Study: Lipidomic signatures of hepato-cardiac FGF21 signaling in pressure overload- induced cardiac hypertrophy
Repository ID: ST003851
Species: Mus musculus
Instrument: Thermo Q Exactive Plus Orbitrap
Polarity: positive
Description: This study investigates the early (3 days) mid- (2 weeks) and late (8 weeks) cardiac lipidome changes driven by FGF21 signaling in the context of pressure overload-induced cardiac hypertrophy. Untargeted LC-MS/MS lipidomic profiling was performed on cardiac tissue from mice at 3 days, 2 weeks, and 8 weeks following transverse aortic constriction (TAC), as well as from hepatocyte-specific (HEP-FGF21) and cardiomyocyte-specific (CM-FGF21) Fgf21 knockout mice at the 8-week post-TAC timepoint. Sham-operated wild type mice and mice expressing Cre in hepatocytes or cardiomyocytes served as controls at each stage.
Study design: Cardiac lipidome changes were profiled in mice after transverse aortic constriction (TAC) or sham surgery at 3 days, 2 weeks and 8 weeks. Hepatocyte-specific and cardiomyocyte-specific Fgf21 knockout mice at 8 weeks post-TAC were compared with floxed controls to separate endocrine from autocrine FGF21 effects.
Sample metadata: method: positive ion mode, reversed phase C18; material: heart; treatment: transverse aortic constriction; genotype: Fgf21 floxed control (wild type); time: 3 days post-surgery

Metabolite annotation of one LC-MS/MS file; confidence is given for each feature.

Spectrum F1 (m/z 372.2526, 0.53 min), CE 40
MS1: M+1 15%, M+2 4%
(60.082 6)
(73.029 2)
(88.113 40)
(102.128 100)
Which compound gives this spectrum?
Level 4: C23H33NO3 | [M+H]+.
Peaks:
- 60.082 C3H10N+
- 88.113 C5H14N+
- 102.128 C6H16N+

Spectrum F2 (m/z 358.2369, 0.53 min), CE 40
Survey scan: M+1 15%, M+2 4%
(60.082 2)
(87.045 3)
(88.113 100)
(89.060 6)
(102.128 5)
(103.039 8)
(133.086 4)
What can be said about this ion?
Formula only (level 4): C22H31NO3, [M+H]+.
Peaks:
- 88.113 C5H14N+
- 102.128 C6H16N+
- 103.039 C4H7O3+

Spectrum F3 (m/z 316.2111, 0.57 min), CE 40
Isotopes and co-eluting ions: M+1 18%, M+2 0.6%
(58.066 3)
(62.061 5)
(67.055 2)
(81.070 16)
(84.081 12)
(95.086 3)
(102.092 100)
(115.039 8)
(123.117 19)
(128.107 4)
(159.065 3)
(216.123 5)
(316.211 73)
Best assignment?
Ion C16H30NO5+, likely [M+H]+ of C16H29NO5; structure open. Class: Fatty Acyls. Confidence 0.89.
Structure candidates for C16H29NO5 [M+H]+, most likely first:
- 0.11 COC(=O)CCC(=O)OCCN1C(C)(C)CC(O)CC1(C)C
- 0.03 CC1(C)CC(OC(=O)CCCC(=O)O)CC(C)(C)N1CCO (in silico)
- 0.03 COC(=O)CCC(=O)OC1CC(C)(C)N(CCO)C(C)(C)C1 (in silico)
- 0.83 none of these
Peaks:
- 62.061 C2H8NO+
- 81.070 C6H9+
- 84.081 C5H10N+
- 102.092 C5H12NO+
- 115.039 C5H7O3+
- 123.117 C9H15+ loss of C7H15NO5
- 128.107 C7H14NO+ loss of C9H16O4
- 216.123 C10H18NO4+ loss of C6H12O
- 316.211 C16H30NO5+ (precursor)
